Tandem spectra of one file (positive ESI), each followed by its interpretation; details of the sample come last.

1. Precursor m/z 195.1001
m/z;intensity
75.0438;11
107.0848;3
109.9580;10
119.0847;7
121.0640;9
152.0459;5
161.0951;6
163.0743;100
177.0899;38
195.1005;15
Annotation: The ion is C11H15O3+. Estimated probability 1.00. tR 10.4 min.
Annotated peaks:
75.0438 C3H7O2+ (C8H8O lost)
119.0847 C9H11+ (C2H4O3 lost)
121.0640 C8H9O+ (C3H6O2 lost)
163.0743 C10H11O2+ (CH4O lost)
177.0899 C11H13O2+ (H2O lost)
195.1005 precursor

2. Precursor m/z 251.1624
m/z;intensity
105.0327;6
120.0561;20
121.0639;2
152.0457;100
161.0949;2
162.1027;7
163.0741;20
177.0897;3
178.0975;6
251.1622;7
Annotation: The ion is C15H23O3+. Estimated probability 0.96. tR 10.3 min.
Annotated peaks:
105.0327 C7H5O+ (C8H18O2 lost)
120.0561 C8H8O+•
152.0457 C8H8O3+•
163.0741 C10H11O2+ (C5H12O lost)
251.1622 precursor

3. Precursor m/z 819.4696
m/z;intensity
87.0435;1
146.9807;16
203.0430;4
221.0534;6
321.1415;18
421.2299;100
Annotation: The ion is C36H78NaO14P2+. Likely class: Organic phosphoric acids and derivatives. Estimated probability 0.99. tR 10.4 min.
Annotated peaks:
221.0534 C6H15NaO5P+
321.1415 C12H27NaO6P+
421.2299 C18H39NaO7P+

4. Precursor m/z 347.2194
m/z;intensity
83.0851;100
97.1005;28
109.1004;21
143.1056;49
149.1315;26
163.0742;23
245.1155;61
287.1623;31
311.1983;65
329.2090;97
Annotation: The ion is C21H31O4+. Estimated probability 1.00. tR 10.4 min.
Annotated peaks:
83.0851 C6H11+
97.1005 C7H13+
109.1004 C8H13+
143.1056 C8H15O2+
149.1315 C11H17+ (C10H14O4 lost)
163.0742 C10H11O2+ (C11H20O2 lost)
245.1155 C15H17O3+ (C6H14O lost)
287.1623 C18H23O3+ (C3H8O lost)
311.1983 C21H27O2+ (2 H2O lost)
329.2090 C21H29O3+ (H2O lost)

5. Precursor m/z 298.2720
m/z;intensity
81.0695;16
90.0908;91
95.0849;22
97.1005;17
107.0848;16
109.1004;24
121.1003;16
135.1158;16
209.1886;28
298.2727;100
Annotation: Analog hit: FA 14:1 amide of valine | [M+H]+ | delta -27.9949 | -CO. That gives C18H35NO2 ([M+H]+). Treat the relationship as a lead only. tR 10.4 min.
Annotated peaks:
81.0695 C6H9+
90.0908 C4H12NO+
95.0849 C7H11+
97.1005 C7H13+
107.0848 C8H11+ (C10H25NO2 lost)
109.1004 C8H13+ (C10H23NO2 lost)
121.1003 C9H13+ (C9H23NO2 lost)
135.1158 C10H15+ (C8H21NO2 lost)
209.1886 C14H25O+ (C4H11NO lost)
298.2727 precursor

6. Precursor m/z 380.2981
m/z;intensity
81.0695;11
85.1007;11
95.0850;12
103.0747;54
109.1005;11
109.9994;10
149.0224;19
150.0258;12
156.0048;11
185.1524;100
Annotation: Ion C19H42NO6+, likely [M+NH4]+ of C19H38O6; structure open. Estimated probability 0.98. tR 10.4 min.
Annotated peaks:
81.0695 C6H9+
85.1007 C6H13+
95.0850 C7H11+
103.0747 C5H11O2+
109.1005 C8H13+
185.1524 C11H21O2+ (C8H21NO4 lost)

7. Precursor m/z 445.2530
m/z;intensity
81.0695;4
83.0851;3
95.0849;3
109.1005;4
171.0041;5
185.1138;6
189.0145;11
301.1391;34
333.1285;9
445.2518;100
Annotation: Ion C24H38NaO6+, likely [M+Na]+ of C24H38O6; structure open. Estimated probability 0.99. tR 10.4 min.
Annotated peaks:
81.0695 C6H9+
83.0851 C6H11+
95.0849 C7H11+
109.1005 C8H13+
185.1138 C8H18NaO3+
189.0145 C8H6NaO4+
301.1391 C16H22NaO4+ (C8H16O2 lost)
333.1285 C16H22NaO6+ (C8H16 lost)
445.2518 precursor

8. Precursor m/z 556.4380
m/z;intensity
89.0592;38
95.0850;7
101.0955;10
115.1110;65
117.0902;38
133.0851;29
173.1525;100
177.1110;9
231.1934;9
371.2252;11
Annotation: Ion C28H62NO9+, likely [M+NH4]+ of C28H58O9; structure open. Likely class: Organooxygen compounds. Estimated probability 0.99. tR 10.4 min.
Annotated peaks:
89.0592 C4H9O2+
95.0850 C7H11+
101.0955 C6H13O+
115.1110 C7H15O+
117.0902 C6H13O2+
133.0851 C6H13O3+
173.1525 C10H21O2+
177.1110 C8H17O4+
231.1934 C13H27O3+
371.2252 C16H35O9+ (C12H27N lost)

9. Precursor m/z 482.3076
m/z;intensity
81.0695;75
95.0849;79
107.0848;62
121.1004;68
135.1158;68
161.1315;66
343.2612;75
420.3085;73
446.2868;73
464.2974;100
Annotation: The ion is C26H44NO7+. Estimated probability 0.93. tR 10.5 min.
Annotated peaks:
81.0695 C6H9+
95.0849 C7H11+
107.0848 C8H11+
121.1004 C9H13+
135.1158 C10H15+
161.1315 C12H17+
343.2612 C23H35O2+ (C3H9NO5 lost)
420.3085 C25H42NO4+ (CH2O3 lost)
446.2868 C26H40NO5+ (2 H2O lost)
464.2974 C26H42NO6+ (H2O lost)

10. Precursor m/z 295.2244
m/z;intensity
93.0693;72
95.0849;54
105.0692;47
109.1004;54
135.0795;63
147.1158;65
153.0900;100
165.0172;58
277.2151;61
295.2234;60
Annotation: The ion is C18H31O3+. Estimated probability 1.00. tR 10.3 min.
Annotated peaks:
93.0693 C7H9+
95.0849 C7H11+
105.0692 C8H9+ (C10H22O3 lost)
109.1004 C8H13+ (C10H18O3 lost)
135.0795 C9H11O+ (C9H20O2 lost)
147.1158 C11H15+ (C7H16O3 lost)
153.0900 C9H13O2+ (C9H18O lost)
277.2151 C18H29O2+ (H2O lost)
295.2234 precursor

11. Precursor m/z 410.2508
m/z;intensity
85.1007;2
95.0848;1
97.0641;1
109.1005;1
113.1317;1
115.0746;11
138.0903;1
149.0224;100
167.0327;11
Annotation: The ion is C22H36NO6+. Estimated probability 1.00. tR 10.5 min.
Annotated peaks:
115.0746 C6H11O2+
149.0224 C8H5O3+
167.0327 C8H7O4+

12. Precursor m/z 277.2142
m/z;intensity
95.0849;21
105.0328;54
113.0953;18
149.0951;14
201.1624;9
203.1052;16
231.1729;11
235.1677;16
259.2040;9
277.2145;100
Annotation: The ion is C18H29O2+. May be an in-source fragment. Estimated probability 1.00. tR 10.5 min.
Annotated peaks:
95.0849 C7H11+ (C11H18O2 lost)
105.0328 C7H5O+ (C11H24O lost)
113.0953 C7H13O+ (C11H16O lost)
149.0951 C10H13O+ (C8H16O lost)
201.1624 C15H21+ (C3H8O2 lost)
231.1729 C16H23O+ (C2H6O lost)
235.1677 C15H23O2+ (C3H6 lost)
259.2040 C18H27O+ (H2O lost)
277.2145 precursor

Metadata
Source given for the study: environmental samples
Acquired on: Q Exactive
Sample metadata: bloom: 2; time: time point A; setting: BEAST 2018 mesocosm experiment; material: sea spray aerosol
Data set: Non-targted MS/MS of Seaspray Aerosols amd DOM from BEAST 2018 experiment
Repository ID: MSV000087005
